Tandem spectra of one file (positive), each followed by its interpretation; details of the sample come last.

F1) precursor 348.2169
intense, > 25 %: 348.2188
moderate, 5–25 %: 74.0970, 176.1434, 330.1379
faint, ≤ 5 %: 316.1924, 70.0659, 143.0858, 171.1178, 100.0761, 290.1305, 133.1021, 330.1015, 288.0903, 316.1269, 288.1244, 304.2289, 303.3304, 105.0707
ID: C20H30NO4+; most likely C20H29NO4 as [M+H]+. No structure assigned. tR 187 s.
Ranked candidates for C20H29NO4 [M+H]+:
  Fedrilate, CC(CCN1CCOCC1)OC(=O)C1(c2ccccc2)CCOCC1 (46%)
  other (54%)
Annotated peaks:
  70.0659 C4H8N+
  74.0970 C4H12N+
  100.0761 C5H10NO+
  105.0707 C8H9+
  133.1021 C10H13+
  143.0858 C11H11+
  171.1178 C13H15+ loss of C7H15NO4
  176.1434 C12H18N+ loss of C8H12O4
  348.2188 C20H30NO4+ precursor

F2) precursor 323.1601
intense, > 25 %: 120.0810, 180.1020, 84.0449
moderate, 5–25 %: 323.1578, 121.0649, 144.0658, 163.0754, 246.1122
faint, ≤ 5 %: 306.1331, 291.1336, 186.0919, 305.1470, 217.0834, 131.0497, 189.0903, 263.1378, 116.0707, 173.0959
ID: C16H23N2O5+; most likely C16H22N2O5 as [M+H]+. No structure assigned. Class: Carboxylic acids and derivatives. tR 191 s.
Ranked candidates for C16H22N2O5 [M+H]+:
  COC(=O)C(N)CCC(=O)NC(Cc1ccccc1)C(=O)OC (in silico) (19%)
  other (81%)
Annotated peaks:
  84.0449 C4H6NO+
  120.0810 C8H10N+
  121.0649 C8H9O+
  131.0497 C9H7O+ loss of C7H16N2O4
  144.0658 C6H10NO3+ loss of C10H13NO2
  163.0754 C10H11O2+ loss of C6H12N2O3
  180.1020 C10H14NO2+ loss of C6H9NO3
  186.0919 C12H12NO+ loss of C4H11NO4
  246.1122 C14H16NO3+ loss of C2H7NO2
  291.1336 C15H19N2O4+ loss of CH4O
  323.1578 C16H23N2O5+ precursor

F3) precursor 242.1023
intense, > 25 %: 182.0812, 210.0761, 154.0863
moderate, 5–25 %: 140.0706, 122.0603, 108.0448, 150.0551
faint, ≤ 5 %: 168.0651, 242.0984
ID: C11H16NO5+; most likely C11H15NO5 as [M+H]+. No structure assigned. tR 190 s.
Annotated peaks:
  108.0448 C6H6NO+ loss of C5H10O4
  122.0603 C7H8NO+ loss of C4H8O4
  140.0706 C7H10NO2+ loss of C4H6O3
  150.0551 C8H8NO2+ loss of C3H8O3
  154.0863 C8H12NO2+ loss of C3H4O3
  168.0651 C8H10NO3+ loss of C3H6O2
  182.0812 C9H12NO3+ loss of C2H4O2
  210.0761 C10H12NO4+ loss of CH4O

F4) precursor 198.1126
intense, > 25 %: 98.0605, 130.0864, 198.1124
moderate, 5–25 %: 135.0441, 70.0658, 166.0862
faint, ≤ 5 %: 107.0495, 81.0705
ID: The ion is C10H16NO3+. tR 188 s.
Annotated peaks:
  70.0658 C4H8N+ loss of C6H8O3
  81.0705 C6H9+ loss of C4H7NO3
  98.0605 C5H8NO+ loss of C5H8O2
  107.0495 C7H7O+ loss of C3H9NO2
  130.0864 C6H12NO2+ loss of C4H4O
  135.0441 C8H7O2+ loss of C2H9NO
  166.0862 C9H12NO2+ loss of CH4O
  198.1124 C10H16NO3+ precursor

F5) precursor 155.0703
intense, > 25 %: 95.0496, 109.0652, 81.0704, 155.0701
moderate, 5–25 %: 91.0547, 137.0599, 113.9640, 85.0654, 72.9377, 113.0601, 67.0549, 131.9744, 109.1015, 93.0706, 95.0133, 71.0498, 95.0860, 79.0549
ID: The ion is C8H11O3+. tR 189 s.
Annotated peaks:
  67.0549 C5H7+ loss of C3H4O3
  71.0498 C4H7O+ loss of C4H4O2
  79.0549 C6H7+ loss of C2H4O3
  81.0704 C6H9+ loss of C2H2O3
  85.0654 C5H9O+ loss of C3H2O2
  91.0547 C7H7+ loss of CH2O2 + H2O
  93.0706 C7H9+ loss of CH2O3
  95.0133 C5H3O2+ loss of C3H8O
  95.0496 C6H7O+ loss of C2H4O2
  109.0652 C7H9O+ loss of CH2O2
  113.0601 C6H9O2+ loss of C2H2O
  137.0599 C8H9O2+ loss of H2O
  155.0701 C8H11O3+ precursor

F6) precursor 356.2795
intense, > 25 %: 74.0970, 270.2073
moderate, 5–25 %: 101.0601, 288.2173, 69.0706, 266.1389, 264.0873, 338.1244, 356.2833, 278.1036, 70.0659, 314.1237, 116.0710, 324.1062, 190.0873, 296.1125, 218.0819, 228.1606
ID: The ion is C20H38NO4+. tR 189 s.
Annotated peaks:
  69.0706 C5H9+
  70.0659 C4H8N+
  74.0970 C4H12N+
  101.0601 C5H9O2+
  116.0710 C5H10NO2+
  228.1606 C12H22NO3+ loss of C8H16O
  270.2073 C15H28NO3+ loss of C5H10O
  288.2173 C15H30NO4+ loss of C5H8
  356.2833 C20H38NO4+ precursor

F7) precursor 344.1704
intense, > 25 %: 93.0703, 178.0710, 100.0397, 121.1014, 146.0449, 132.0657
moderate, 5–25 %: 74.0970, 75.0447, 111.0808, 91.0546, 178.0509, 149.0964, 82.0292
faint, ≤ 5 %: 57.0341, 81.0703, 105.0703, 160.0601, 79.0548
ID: C16H26NO7+; most likely C16H25NO7 as [M+H]+. No structure assigned. tR 187 s.
Ranked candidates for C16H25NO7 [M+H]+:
  COC(=O)CC(O)C(NCC=C(C)CCC=C(C)C(=O)O)C(=O)O (in silico) (11%)
  other (89%)
Annotated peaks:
  57.0341 C3H5O+
  74.0970 C4H12N+
  75.0447 C3H7O2+
  81.0703 C6H9+
  82.0292 C4H4NO+
  91.0546 C7H7+
  93.0703 C7H9+
  100.0397 C4H6NO2+
  105.0703 C8H9+
  111.0808 C7H11O+
  121.1014 C9H13+
  132.0657 C5H10NO3+
  146.0449 C5H8NO4+ loss of C11H18O3
  149.0964 C10H13O+ loss of C6H13NO6
  160.0601 C6H10NO4+ loss of C10H16O3
  178.0509 C9H8NO3+ loss of C7H18O4
  178.0710 C6H12NO5+ loss of C10H14O2

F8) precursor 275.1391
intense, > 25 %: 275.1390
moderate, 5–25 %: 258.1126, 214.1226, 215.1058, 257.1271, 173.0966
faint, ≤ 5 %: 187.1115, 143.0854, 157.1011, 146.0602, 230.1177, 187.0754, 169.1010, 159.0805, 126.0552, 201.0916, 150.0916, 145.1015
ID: The ion is C15H19N2O3+. tR 186 s.
Annotated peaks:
  126.0552 C6H8NO2+ loss of C9H11NO
  143.0854 C11H11+ loss of C4H8N2O3
  145.1015 C11H13+ loss of C4H6N2O3
  146.0602 C9H8NO+ loss of C6H11NO2
  150.0916 C9H12NO+ loss of C6H7NO2
  157.1011 C12H13+ loss of C3H6N2O3
  159.0805 C11H11O+ loss of C4H8N2O2
  169.1010 C13H13+ loss of C2H6N2O3
  173.0966 C12H13O+ loss of C3H6N2O2
  187.0754 C12H11O2+ loss of C3H8N2O
  187.1115 C13H15O+ loss of C2H4N2O2
  201.0916 C13H13O2+ loss of C2H6N2O
  214.1226 C14H16NO+ loss of CH3NO2
  230.1177 C14H16NO2+ loss of CH3NO
  258.1126 C15H16NO3+ loss of NH3
  275.1390 C15H19N2O3+ precursor

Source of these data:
Source given for the study: environmental samples
Instrument: Q Exactive HF
Study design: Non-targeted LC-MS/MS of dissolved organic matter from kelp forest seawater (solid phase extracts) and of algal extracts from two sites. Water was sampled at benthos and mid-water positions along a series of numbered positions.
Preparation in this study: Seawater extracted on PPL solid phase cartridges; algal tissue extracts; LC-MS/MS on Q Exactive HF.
Setting: kelp forest site 1
Material: seawater dissolved organic matter
Extract: PPL solid phase extraction
Water position: Benthos
Study: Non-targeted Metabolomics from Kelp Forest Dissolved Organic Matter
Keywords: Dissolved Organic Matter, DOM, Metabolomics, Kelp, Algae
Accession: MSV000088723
